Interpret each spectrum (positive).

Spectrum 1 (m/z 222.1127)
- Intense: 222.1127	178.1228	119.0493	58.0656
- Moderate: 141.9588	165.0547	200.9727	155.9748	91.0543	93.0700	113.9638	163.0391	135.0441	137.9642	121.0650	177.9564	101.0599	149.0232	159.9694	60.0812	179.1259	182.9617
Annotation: The ion is C12H16NO3+. Retention 35 s.
Annotated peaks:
222.1127 = precursor
178.1228 = C11H16NO+
165.0547 = C9H9O3+
163.0391 = C9H7O3+
149.0232 = C8H5O3+
135.0441 = C8H7O2+
121.0650 = C8H9O+
119.0493 = C8H7O+
101.0599 = C5H9O2+
93.0700 = C7H9+
91.0543 = C7H7+
60.0812 = C3H10N+
58.0656 = C3H8N+

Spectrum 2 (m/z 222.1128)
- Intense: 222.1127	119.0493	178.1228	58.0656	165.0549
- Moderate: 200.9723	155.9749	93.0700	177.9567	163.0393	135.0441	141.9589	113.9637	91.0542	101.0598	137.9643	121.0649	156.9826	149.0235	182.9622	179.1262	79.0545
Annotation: The ion is C12H16NO3+. Retention 9 s.
Annotated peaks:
222.1127 = precursor
178.1228 = C11H16NO+
165.0549 = C9H9O3+
163.0393 = C9H7O3+
149.0235 = C8H5O3+
135.0441 = C8H7O2+
121.0649 = C8H9O+
119.0493 = C8H7O+
101.0598 = C5H9O2+
93.0700 = C7H9+
91.0542 = C7H7+
79.0545 = C6H7+
58.0656 = C3H8N+

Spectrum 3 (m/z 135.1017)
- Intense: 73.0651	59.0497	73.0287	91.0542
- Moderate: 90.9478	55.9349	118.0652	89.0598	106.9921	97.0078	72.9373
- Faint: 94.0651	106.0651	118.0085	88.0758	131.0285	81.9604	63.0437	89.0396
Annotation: C6H15O3+; most likely C6H14O3 as [M+H]+. No structure assigned. Class: Organooxygen compounds. Retention 46 s.
Annotated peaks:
89.0598 = C4H9O2+
73.0651 = C4H9O+
73.0287 = C3H5O2+
59.0497 = C3H7O+

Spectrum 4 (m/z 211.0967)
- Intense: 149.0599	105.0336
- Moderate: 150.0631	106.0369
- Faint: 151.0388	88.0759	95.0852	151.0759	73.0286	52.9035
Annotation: C11H15O4+; most likely C11H14O4 as [M+H]+. No structure assigned. Class: Benzene and substituted derivatives. Retention 7 s.
Candidates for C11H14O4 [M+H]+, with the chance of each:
2-(2-Hydroxyethoxy)ethyl benzoate, O=C(OCCOCCO)c1ccccc1: 0.57
not listed: 0.43
Annotated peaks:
149.0599 = C9H9O2+
105.0336 = C7H5O+

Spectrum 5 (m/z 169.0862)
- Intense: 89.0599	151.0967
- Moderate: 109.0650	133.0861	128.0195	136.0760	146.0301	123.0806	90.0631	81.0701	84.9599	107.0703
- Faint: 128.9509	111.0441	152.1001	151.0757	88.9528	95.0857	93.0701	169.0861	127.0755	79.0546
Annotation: C9H13O3+; most likely C9H12O3 as [M+H]+. No structure assigned. Retention 21 s.
Candidates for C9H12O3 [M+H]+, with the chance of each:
3-methyl-2-(3-oxobutyl)-2H-furan-5-one, CC(=O)CCC1OC(=O)C=C1C: 0.08
CC(=O)CCC1=C(C)COC1=O (in silico): 0.03
not listed: 0.89
Annotated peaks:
169.0861 = precursor
123.0806 = C8H11O+
111.0441 = C6H7O2+
109.0650 = C7H9O+
89.0599 = C4H9O2+
81.0701 = C6H9+

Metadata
MS platform: Q Exactive
Method: C18 positive mode DDA Q Exactive
Run type: blank
Project: Maternal Infant Mouse Antibiotics
